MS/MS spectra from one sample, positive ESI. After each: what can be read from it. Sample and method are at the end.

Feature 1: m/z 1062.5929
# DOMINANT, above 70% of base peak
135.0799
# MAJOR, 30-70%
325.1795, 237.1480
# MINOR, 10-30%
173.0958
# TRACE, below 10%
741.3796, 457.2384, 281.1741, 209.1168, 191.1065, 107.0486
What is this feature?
Unassigned. RT 926 s.

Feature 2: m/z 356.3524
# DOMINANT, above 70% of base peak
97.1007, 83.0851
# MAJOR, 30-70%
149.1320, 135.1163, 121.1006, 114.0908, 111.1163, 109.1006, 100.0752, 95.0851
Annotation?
C22H46NO2+; most likely C22H45NO2 as [M+H]+. No structure assigned. Likely class: Fatty Acyls. RT 989 s.
Assigned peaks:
m/z 83.0851 C6H11+
m/z 95.0851 C7H11+
m/z 97.1007 C7H13+
m/z 100.0752 C5H10NO+
m/z 109.1006 C8H13+
m/z 111.1163 C8H15+
m/z 114.0908 C6H12NO+
m/z 121.1006 C9H13+
m/z 135.1163 C10H15+
m/z 149.1320 C11H17+

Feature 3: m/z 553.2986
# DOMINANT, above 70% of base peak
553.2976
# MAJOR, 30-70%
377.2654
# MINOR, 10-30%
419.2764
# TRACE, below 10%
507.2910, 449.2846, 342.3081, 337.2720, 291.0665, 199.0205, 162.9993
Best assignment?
C27H46NaO10+; most likely C27H46O10 as [M+Na]+. No structure assigned. RT 936 s.
Structure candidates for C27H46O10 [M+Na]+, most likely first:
CCCCCC=CCC=CCCCCCCCC(=O)OCC(O)COC1OC(C(=O)O)C(O)C(O)C1O: 0.20
none of these: 0.80
Assigned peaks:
m/z 162.9993 C6H4NaO4+
m/z 199.0205 C6H8NaO6+
m/z 337.2720 C21H37O3+
m/z 377.2654 C21H38NaO4+
m/z 419.2764 C23H40NaO5+
m/z 449.2846 C24H42NaO6+
m/z 507.2910 C26H44NaO8+ (CH2O2 lost)
m/z 553.2976 C27H46NaO10+ (precursor)

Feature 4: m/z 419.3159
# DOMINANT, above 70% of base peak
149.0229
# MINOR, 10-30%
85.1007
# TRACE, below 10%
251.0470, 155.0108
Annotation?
C26H43O4+; most likely C26H42O4 as [M+H]+. No structure assigned. Likely class: Benzene and substituted derivatives. RT 935 s.
Structure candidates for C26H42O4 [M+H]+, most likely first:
Diisononyl phthalate, CC(C)CCCCCCOC(=O)c1ccccc1C(=O)OCCCCCCC(C)C: 0.30
Dinonyl phthalate, CCCCCCCCCOC(=O)c1ccccc1C(=O)OCCCCCCCCC: 0.05
Octyl decyl phthalate, CCCCCCCCCCOC(=O)c1ccccc1C(=O)OCCCCCCCC: 0.04
none of these: 0.61
Assigned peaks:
m/z 85.1007 C6H13+
m/z 149.0229 C8H5O3+

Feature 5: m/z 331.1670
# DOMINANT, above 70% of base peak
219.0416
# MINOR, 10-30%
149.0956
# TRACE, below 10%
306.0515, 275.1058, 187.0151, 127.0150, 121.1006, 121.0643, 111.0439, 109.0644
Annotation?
C16H28O5P+; most likely C16H27O5P as [M+H]+. No structure assigned. Likely class: Organic phosphoric acids and derivatives. RT 956 s.
Structure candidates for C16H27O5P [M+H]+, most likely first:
(3,5-ditert-butyl-4-hydroxyphenyl) dimethyl phosphate, COP(=O)(OC)Oc1cc(C(C)(C)C)c(O)c(C(C)(C)C)c1: 0.50
none of these: 0.50
Assigned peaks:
m/z 111.0439 C6H7O2+
m/z 121.0643 C8H9O+
m/z 121.1006 C9H13+
m/z 127.0150 C2H8O4P+
m/z 149.0956 C10H13O+
m/z 187.0151 C7H8O4P+
m/z 219.0416 C8H12O5P+

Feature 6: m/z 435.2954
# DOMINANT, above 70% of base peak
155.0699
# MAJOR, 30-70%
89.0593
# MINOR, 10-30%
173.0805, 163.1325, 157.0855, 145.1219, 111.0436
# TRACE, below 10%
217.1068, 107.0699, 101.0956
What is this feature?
Putatively Bis[2-(2-butoxyethoxy)ethyl] hexandioate (C22H42O8, [M+H]+): C(CCCC(=O)OCCOCCOCCCC)C(=O)OCCOCCOCCCC. RT 952 s.
Assigned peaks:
m/z 89.0593 C4H9O2+
m/z 101.0956 C6H13O+ (*CCOCCCC)
m/z 107.0699 C4H11O3+
m/z 111.0436 C6H7O2+
m/z 145.1219 C8H17O2+ (*CCOCCOCCCC)
m/z 155.0699 C8H11O3+
m/z 157.0855 C8H13O3+
m/z 163.1325 C8H19O3+ (*OCCOCCOCCCC)
m/z 173.0805 C8H13O4+
m/z 217.1068 C10H17O5+

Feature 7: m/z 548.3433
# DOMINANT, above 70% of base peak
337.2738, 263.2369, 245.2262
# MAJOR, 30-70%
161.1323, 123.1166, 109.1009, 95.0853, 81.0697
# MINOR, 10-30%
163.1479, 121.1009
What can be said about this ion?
C27H50NO10+; most likely C27H46O10 as [M+NH4]+. No structure assigned. Likely class: Fatty Acyls. RT 936 s.
Assigned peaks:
m/z 81.0697 C6H9+
m/z 95.0853 C7H11+
m/z 109.1009 C8H13+
m/z 121.1009 C9H13+
m/z 123.1166 C9H15+
m/z 161.1323 C12H17+
m/z 163.1479 C12H19+
m/z 245.2262 C18H29+
m/z 263.2369 C18H31O+

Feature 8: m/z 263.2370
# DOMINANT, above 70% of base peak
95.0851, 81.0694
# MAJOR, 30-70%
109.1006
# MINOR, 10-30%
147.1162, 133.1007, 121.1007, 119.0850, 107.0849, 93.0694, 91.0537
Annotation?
Composition C18H31O+; not identified further. Likely class: Fatty Acyls. RT 937 s.
Assigned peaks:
m/z 81.0694 C6H9+
m/z 91.0537 C7H7+
m/z 93.0694 C7H9+
m/z 95.0851 C7H11+
m/z 107.0849 C8H11+
m/z 109.1006 C8H13+
m/z 119.0850 C9H11+
m/z 121.1007 C9H13+
m/z 133.1007 C10H13+
m/z 147.1162 C11H15+

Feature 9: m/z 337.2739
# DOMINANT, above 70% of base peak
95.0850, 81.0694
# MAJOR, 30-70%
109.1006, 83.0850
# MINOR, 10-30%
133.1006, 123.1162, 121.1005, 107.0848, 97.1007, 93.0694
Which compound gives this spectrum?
Composition C21H37O3+; not identified further. RT 939 s.
Assigned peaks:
m/z 81.0694 C6H9+
m/z 83.0850 C6H11+
m/z 93.0694 C7H9+
m/z 95.0850 C7H11+
m/z 97.1007 C7H13+
m/z 107.0848 C8H11+
m/z 109.1006 C8H13+
m/z 121.1005 C9H13+
m/z 123.1162 C9H15+
m/z 133.1006 C10H13+

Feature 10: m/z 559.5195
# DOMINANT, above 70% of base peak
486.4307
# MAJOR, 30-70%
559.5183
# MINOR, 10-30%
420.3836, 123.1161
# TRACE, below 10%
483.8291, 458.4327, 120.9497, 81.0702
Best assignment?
Unknown. RT 987 s.

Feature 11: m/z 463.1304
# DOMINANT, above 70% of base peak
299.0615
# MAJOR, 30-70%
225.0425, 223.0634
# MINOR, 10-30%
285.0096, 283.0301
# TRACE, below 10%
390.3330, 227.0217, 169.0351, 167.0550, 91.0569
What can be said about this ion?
Composition C23H22F3N2O3S+; not identified further. RT 912 s.
Assigned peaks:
m/z 91.0569 C4H11S+
m/z 299.0615 C16H9F2N2O2+

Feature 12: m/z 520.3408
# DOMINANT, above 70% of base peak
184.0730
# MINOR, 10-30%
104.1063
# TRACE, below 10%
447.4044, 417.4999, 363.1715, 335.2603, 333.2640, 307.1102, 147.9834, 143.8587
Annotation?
lysophosphatidylcholine; LPC 18:2; C26H50NO7P; [M+H]+. RT 936 s.
Assigned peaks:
m/z 104.1063 C5H14NO+
m/z 184.0730 C5H15NO4P+

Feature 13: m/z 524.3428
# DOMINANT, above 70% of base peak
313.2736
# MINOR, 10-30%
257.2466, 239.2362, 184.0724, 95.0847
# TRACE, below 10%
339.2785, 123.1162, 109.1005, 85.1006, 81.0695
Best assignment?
C25H50NO10+; most likely C25H46O10 as [M+NH4]+. No structure assigned. Likely class: Fatty Acyls. RT 975 s.
Structure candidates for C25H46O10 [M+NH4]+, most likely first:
CCCCCCCCCCCCCCCC(=O)OCC(O)COC1OC(C(=O)O)C(O)C(O)C1O (in silico): 0.15
CCCCCCCCCCCCCCCC(=O)OCC(CO)OC1OC(C(=O)O)C(O)C(O)C1O (in silico): 0.05
none of these: 0.80
Assigned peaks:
m/z 81.0695 C6H9+
m/z 85.1006 C6H13+
m/z 95.0847 C7H11+
m/z 109.1005 C8H13+
m/z 123.1162 C9H15+
m/z 184.0724 C9H12O4+•
m/z 239.2362 C16H31O+
m/z 257.2466 C16H33O2+
m/z 313.2736 C19H37O3+

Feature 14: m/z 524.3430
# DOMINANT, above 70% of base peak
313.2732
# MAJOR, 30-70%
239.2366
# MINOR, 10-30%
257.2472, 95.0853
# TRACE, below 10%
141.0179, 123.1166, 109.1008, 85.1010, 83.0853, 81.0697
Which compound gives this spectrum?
C25H50NO10+; most likely C25H46O10 as [M+NH4]+. No structure assigned. Likely class: Fatty Acyls. RT 1000 s.
Structure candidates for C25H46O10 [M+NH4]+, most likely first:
CCCCCCCCCCCCCCCC(=O)OCC(O)COC1OC(C(=O)O)C(O)C(O)C1O (in silico): 0.15
CCCCCCCCCCCCCCCC(=O)OCC(CO)OC1OC(C(=O)O)C(O)C(O)C1O (in silico): 0.05
none of these: 0.80
Assigned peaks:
m/z 81.0697 C6H9+
m/z 83.0853 C6H11+
m/z 85.1010 C6H13+
m/z 95.0853 C7H11+
m/z 109.1008 C8H13+
m/z 123.1166 C9H15+
m/z 141.0179 C6H5O4+
m/z 239.2366 C16H31O+
m/z 257.2472 C16H33O2+
m/z 313.2732 C19H37O3+

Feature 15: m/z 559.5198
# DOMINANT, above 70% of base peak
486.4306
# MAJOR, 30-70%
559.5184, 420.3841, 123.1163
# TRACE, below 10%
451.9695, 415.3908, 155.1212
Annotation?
Not annotated. RT 946 s.

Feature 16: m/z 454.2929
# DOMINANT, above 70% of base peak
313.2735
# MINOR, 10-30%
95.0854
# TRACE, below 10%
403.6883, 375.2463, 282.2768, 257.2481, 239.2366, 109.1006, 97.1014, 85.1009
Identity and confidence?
Lipid: LPE 16:0 (C21H44NO7P, [M+H]+). Branching and the place of the chain on the backbone are not determined. RT 917 s.
Assigned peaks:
m/z 85.1009 C6H13+
m/z 95.0854 C7H11+
m/z 97.1014 C7H13+
m/z 109.1006 C8H13+
m/z 239.2366 C16H31O+
m/z 313.2735 C19H37O3+

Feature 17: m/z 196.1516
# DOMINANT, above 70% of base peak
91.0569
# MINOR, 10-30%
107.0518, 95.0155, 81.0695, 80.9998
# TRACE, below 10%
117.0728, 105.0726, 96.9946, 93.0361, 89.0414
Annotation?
Unknown. RT 939 s.

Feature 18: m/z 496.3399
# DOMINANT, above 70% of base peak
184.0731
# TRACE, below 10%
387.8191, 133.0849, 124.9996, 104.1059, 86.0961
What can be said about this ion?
Lipid: LPC 16:0 (C24H50NO7P, [M+H]+). The spectrum gives chain length, not branching or attachment site. RT 927 s.
Assigned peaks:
m/z 184.0731 C5H15NO4P+

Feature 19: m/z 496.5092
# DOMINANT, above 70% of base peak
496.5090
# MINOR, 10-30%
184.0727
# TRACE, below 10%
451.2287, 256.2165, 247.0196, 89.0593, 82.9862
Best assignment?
No annotation. RT 925 s.

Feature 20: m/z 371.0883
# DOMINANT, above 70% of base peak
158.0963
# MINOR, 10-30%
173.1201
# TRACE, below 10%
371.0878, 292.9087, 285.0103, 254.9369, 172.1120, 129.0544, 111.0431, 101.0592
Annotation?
Unassigned. RT 935 s.

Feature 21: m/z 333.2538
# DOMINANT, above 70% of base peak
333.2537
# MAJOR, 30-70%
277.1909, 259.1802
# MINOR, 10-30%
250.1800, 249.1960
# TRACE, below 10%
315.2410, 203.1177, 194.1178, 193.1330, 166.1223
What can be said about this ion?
C20H33N2O2+; most likely C20H32N2O2 as [M+H]+. No structure assigned. Likely class: Benzene and substituted derivatives. RT 927 s.
Structure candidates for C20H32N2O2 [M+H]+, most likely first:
CC(C)(C)C(=O)Nc1cc(NC(=O)C(C)(C)C)cc(C(C)(C)C)c1 (in silico): 0.20
none of these: 0.80
Assigned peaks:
m/z 166.1223 C10H16NO+
m/z 193.1330 C11H17N2O+
m/z 194.1178 C11H16NO2+
m/z 203.1177 C12H15N2O+
m/z 249.1960 C15H25N2O+ (C5H8O lost)
m/z 250.1800 C15H24NO2+ (C5H9N lost)
m/z 259.1802 C16H23N2O+ (C4H10O lost)
m/z 277.1909 C16H25N2O2+ (C4H8 lost)
m/z 333.2537 C20H33N2O2+ (precursor)

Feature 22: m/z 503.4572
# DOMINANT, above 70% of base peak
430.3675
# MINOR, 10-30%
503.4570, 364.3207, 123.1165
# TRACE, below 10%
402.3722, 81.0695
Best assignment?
Formula only (level 4): C32H58N2O2, [M+H]+. RT 942 s.
Assigned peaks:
m/z 123.1165 C9H15+
m/z 364.3207 C23H42NO2+
m/z 430.3675 C28H48NO2+ (C4H11N lost)
m/z 503.4570 C32H59N2O2+ (precursor)

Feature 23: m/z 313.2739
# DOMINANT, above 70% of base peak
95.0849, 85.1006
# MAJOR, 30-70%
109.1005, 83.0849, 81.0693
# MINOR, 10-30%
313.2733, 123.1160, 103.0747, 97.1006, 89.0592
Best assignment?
Composition C19H37O3+; not identified further. Likely class: Glycerolipids. RT 919 s.
Assigned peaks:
m/z 81.0693 C6H9+
m/z 83.0849 C6H11+
m/z 85.1006 C6H13+
m/z 95.0849 C7H11+
m/z 97.1006 C7H13+
m/z 103.0747 C5H11O2+
m/z 109.1005 C8H13+
m/z 123.1160 C9H15+
m/z 313.2733 C19H37O3+ (precursor)

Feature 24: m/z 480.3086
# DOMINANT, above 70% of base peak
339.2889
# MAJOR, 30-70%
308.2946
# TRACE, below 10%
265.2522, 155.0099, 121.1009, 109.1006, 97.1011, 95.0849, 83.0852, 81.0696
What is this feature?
LPE 18:1, C23H46NO7P, [M+H]+; lysophosphatidylethanolamine by its class-specific fragments. Double-bond position and branching are not determined. RT 956 s.
Assigned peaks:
m/z 81.0696 C6H9+
m/z 83.0852 C6H11+
m/z 95.0849 C7H11+
m/z 109.1006 C8H13+
m/z 155.0099 C3H8O5P+
m/z 265.2522 C18H33O+
m/z 308.2946 C20H38NO+
m/z 339.2889 C21H39O3+

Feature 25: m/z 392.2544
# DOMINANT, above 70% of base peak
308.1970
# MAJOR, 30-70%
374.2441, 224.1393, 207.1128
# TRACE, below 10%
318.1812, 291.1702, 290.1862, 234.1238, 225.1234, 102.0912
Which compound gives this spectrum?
C21H34N3O4+; most likely C21H33N3O4 as [M+H]+. No structure assigned. Likely class: Benzene and substituted derivatives. RT 915 s.
Structure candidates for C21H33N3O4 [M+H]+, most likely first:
CC(C)(C)C(=O)Nc1cc(NC(=O)C(C)(C)C)c(O)c(NC(=O)C(C)(C)C)c1 (in silico): 0.04
CC(C)CC(=O)Nc1cc(NC(=O)CC(C)C)c(O)c(NC(=O)CC(C)C)c1 (in silico): 0.04
CCCCC(=O)Nc1cc(NC(=O)CCCC)c(O)c(NC(=O)CCCC)c1 (in silico): 0.03
none of these: 0.89
Assigned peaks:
m/z 207.1128 C11H15N2O2+
m/z 224.1393 C11H18N3O2+
m/z 290.1862 C16H24N3O2+
m/z 308.1970 C18H28O4+•

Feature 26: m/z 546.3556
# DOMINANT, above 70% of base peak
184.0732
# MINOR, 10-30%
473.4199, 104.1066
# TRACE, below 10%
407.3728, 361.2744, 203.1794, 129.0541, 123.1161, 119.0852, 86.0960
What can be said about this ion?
Level 3: LPC 20:3 | C28H52NO7P | [M+H]+. RT 945 s.
Assigned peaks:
m/z 86.0960 C5H12N+
m/z 104.1066 C5H14NO+
m/z 119.0852 C9H11+
m/z 123.1161 C9H15+
m/z 129.0541 C6H9O3+
m/z 184.0732 C5H15NO4P+
m/z 203.1794 C15H23+

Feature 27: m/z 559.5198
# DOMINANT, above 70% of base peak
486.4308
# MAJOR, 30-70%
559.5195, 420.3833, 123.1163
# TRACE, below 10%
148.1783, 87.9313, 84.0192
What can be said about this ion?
No annotation. RT 978 s.

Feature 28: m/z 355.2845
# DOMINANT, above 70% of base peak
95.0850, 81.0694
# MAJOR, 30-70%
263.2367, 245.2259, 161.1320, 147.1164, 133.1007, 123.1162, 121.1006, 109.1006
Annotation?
Composition C21H39O4+; not identified further. RT 937 s.
Assigned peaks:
m/z 81.0694 C6H9+
m/z 95.0850 C7H11+
m/z 109.1006 C8H13+
m/z 121.1006 C9H13+
m/z 123.1162 C9H15+
m/z 133.1007 C10H13+
m/z 147.1164 C11H15+
m/z 161.1320 C12H17+
m/z 245.2259 C18H29+
m/z 263.2367 C18H31O+ (C3H8O3 lost)

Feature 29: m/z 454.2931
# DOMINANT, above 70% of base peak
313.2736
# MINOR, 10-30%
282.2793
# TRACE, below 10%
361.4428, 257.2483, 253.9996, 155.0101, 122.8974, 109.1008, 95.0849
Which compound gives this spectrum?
[M+H]+ of LPE 16:0, C21H44NO7P (rule-based lipid annotation). Branching and the place of the chain on the backbone are not determined. RT 944 s.
Assigned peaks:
m/z 95.0849 C7H11+
m/z 155.0101 C3H8O5P+
m/z 313.2736 C19H37O3+

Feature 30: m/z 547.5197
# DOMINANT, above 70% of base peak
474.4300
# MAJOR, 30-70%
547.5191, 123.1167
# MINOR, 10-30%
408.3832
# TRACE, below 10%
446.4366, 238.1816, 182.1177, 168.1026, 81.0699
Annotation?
Composition C35H67N2O2+; not identified further. RT 991 s.
Assigned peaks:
m/z 81.0699 C6H9+
m/z 123.1167 C9H15+
m/z 408.3832 C26H50NO2+
m/z 474.4300 C31H56NO2+ (C4H11N lost)
m/z 547.5191 C35H67N2O2+ (precursor)

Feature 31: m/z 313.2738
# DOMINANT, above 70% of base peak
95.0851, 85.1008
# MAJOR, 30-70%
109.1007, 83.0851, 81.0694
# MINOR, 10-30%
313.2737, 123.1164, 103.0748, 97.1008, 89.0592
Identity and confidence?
Composition C19H37O3+; not identified further. Likely class: Glycerolipids. RT 998 s.
Assigned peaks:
m/z 81.0694 C6H9+
m/z 83.0851 C6H11+
m/z 85.1008 C6H13+
m/z 95.0851 C7H11+
m/z 97.1008 C7H13+
m/z 103.0748 C5H11O2+
m/z 109.1007 C8H13+
m/z 123.1164 C9H15+
m/z 313.2737 C19H37O3+ (precursor)

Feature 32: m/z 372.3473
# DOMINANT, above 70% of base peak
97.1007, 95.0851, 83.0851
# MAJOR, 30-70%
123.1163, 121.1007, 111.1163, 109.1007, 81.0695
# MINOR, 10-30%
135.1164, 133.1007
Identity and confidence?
Composition C22H46NO3+; not identified further. RT 974 s.
Assigned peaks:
m/z 81.0695 C6H9+
m/z 83.0851 C6H11+
m/z 95.0851 C7H11+
m/z 97.1007 C7H13+
m/z 109.1007 C8H13+
m/z 111.1163 C8H15+
m/z 121.1007 C9H13+
m/z 123.1163 C9H15+
m/z 133.1007 C10H13+
m/z 135.1164 C10H15+

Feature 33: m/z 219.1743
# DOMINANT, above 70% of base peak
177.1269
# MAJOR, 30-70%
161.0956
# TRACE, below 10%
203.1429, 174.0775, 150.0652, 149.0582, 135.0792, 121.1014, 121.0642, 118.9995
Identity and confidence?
C15H23O+; most likely C15H22O as [M+H]+. No structure assigned. RT 934 s.
Assigned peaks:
m/z 121.0642 C8H9O+ (C7H14 lost)
m/z 121.1014 C9H13+ (C6H10O lost)
m/z 161.0956 C11H13O+ (C4H10 lost)
m/z 177.1269 C12H17O+ (C3H6 lost)
m/z 203.1429 C14H19O+ (CH4 lost)

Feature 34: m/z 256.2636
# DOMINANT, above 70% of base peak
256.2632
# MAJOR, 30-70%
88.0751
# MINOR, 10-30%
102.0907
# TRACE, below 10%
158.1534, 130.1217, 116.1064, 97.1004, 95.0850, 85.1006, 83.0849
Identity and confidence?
Tentative: Palmitamide (C16H33NO, [M+H]+), CCCCCCCCCCCCCCCC(N)=O, or a close isomer. Chain, branch and double-bond positions are not determined. Belongs to Fatty Acyls. RT 982 s.
Assigned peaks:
m/z 83.0849 C6H11+
m/z 85.1006 C6H13+
m/z 88.0751 C4H10NO+
m/z 97.1004 C7H13+
m/z 102.0907 C5H12NO+
m/z 116.1064 C6H14NO+
m/z 130.1217 C7H16NO+
m/z 158.1534 C9H20NO+ (C7H14 lost)
m/z 256.2632 C16H34NO+ (precursor)

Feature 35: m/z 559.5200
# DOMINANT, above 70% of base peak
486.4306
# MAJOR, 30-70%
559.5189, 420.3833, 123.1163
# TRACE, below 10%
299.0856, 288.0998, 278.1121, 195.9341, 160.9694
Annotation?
No confident match or formula. RT 982 s.

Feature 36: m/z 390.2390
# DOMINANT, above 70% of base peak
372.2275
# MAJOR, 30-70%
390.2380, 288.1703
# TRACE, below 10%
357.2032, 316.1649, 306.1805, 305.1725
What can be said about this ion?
C21H32N3O4+; most likely C21H31N3O4 as [M+H]+. No structure assigned. RT 937 s.
Structure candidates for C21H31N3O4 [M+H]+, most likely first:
CC(C)(C)C(=O)Nc1cc(NC(=O)C(C)(C)C)c2c(c1O)C(C)(C)CC(=O)N2 (in silico): 0.10
none of these: 0.90
Assigned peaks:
m/z 288.1703 C16H22N3O2+
m/z 306.1805 C16H24N3O3+ (C5H8O lost)
m/z 316.1649 C17H22N3O3+ (C4H10O lost)
m/z 372.2275 C21H30N3O3+ (H2O lost)
m/z 390.2380 C21H32N3O4+ (precursor)

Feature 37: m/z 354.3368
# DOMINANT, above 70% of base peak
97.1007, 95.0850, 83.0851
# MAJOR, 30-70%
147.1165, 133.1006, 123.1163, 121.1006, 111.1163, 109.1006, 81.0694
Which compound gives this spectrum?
Composition C22H44NO2+; not identified further. RT 976 s.
Assigned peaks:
m/z 81.0694 C6H9+
m/z 83.0851 C6H11+
m/z 95.0850 C7H11+
m/z 97.1007 C7H13+
m/z 109.1006 C8H13+
m/z 111.1163 C8H15+
m/z 121.1006 C9H13+
m/z 123.1163 C9H15+
m/z 133.1006 C10H13+
m/z 147.1165 C11H15+

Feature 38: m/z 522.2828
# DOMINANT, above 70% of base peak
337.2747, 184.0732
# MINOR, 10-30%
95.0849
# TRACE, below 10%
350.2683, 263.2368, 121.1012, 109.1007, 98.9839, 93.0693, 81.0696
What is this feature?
C24H45NO9P+; most likely C24H44NO9P as [M+H]+. No structure assigned. Likely class: Glycerophospholipids. RT 991 s.
Assigned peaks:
m/z 81.0696 C6H9+
m/z 93.0693 C7H9+
m/z 95.0849 C7H11+
m/z 109.1007 C8H13+
m/z 121.1012 C9H13+
m/z 184.0732 C5H15NO4P+
m/z 263.2368 C18H31O+

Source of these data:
Sample origin: Sorghum bicolor
Instrument: Orbitrap Fusion
Study design: Sorghum root metabolomics in response to colonization by arbuscular mycorrhizal fungi. Two sorghum accessions were inoculated with different mycorrhizal species or a mixture, and compared with non-inoculated roots.
Strain: accession PI29
Method: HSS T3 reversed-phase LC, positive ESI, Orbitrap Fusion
Material: root
Study: Sorghum Root Metabolomics
Accession: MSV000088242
